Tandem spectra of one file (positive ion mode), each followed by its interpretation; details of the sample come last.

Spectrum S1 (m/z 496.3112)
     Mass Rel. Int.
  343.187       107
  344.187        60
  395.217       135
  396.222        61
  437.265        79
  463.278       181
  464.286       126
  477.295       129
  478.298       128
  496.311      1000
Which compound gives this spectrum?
Unassigned. Retention 579 s.

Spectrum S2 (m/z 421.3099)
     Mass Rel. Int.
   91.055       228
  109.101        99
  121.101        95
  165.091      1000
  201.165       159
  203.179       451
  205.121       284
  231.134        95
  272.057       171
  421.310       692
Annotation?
Ion formula C29H41O2+; adduct and structure open. May be an in-source fragment. Confidence 0.94. Retention 580 s.

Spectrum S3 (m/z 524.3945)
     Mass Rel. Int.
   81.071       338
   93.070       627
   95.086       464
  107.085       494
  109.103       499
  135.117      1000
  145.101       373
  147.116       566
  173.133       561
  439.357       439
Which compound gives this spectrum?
Ion formula C30H54NO6+; adduct and structure open. Confidence 0.97. Retention 581 s.

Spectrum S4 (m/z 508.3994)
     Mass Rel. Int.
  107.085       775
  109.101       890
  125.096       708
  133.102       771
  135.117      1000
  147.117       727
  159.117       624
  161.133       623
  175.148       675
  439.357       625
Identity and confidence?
C30H54NO5+; most likely C30H50O5 as [M+NH4]+. No structure assigned. Confidence 0.97. Retention 582 s.

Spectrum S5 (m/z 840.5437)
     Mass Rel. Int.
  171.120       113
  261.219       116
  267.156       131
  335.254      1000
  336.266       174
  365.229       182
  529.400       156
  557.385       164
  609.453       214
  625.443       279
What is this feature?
No confident match or formula. Retention 583 s.

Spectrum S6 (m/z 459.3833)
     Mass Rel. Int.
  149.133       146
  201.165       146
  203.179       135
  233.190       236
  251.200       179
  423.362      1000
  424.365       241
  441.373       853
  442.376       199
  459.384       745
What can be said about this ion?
Ion formula C30H51O3+; adduct and structure open. Confidence 1.00. Retention 585 s.

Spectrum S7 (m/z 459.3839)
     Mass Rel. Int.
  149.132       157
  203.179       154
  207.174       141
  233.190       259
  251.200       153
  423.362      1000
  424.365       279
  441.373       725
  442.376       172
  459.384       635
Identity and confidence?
Ion formula C30H51O3+; adduct and structure open. Confidence 1.00. Retention 587 s.

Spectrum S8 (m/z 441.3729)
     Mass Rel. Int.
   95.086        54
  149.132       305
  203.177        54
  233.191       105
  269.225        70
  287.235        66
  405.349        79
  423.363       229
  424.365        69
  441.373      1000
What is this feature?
Ion formula C30H49O2+; adduct and structure open. Confidence 0.98. Retention 587 s.

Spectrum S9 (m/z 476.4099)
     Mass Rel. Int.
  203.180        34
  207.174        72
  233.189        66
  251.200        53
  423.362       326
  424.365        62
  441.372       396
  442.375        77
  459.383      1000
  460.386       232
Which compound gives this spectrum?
Ion formula C30H54NO3+; adduct and structure open. Confidence 1.00. Retention 588 s.

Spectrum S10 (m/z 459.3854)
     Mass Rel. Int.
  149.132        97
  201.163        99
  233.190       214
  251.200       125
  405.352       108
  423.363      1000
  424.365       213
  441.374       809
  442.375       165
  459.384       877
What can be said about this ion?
C30H51O3+; most likely C30H50O3 as [M+H]+. No structure assigned. Confidence 0.97. Retention 589 s.

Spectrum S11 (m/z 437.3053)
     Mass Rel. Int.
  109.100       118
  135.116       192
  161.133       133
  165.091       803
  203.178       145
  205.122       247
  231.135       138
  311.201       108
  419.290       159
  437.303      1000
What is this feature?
Ion formula C29H41O3+; adduct and structure open. Confidence 0.99. Retention 590 s.

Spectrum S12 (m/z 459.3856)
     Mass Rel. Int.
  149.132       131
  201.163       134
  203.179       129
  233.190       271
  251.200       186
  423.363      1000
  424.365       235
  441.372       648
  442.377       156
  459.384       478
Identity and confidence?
Fragment formulas: 441.372 C30H49O2+, 423.363 C30H47O+. C30H51O3+; most likely C30H50O3 as [M+H]+. No structure assigned. Confidence 0.98. Retention 591 s.

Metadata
Source given for the study: eudicotyledons
Mass spectrometer: Maxis II q-TOF
Preparation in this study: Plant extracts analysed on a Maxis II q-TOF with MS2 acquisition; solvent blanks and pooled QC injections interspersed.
Project: Various plant parts
Repository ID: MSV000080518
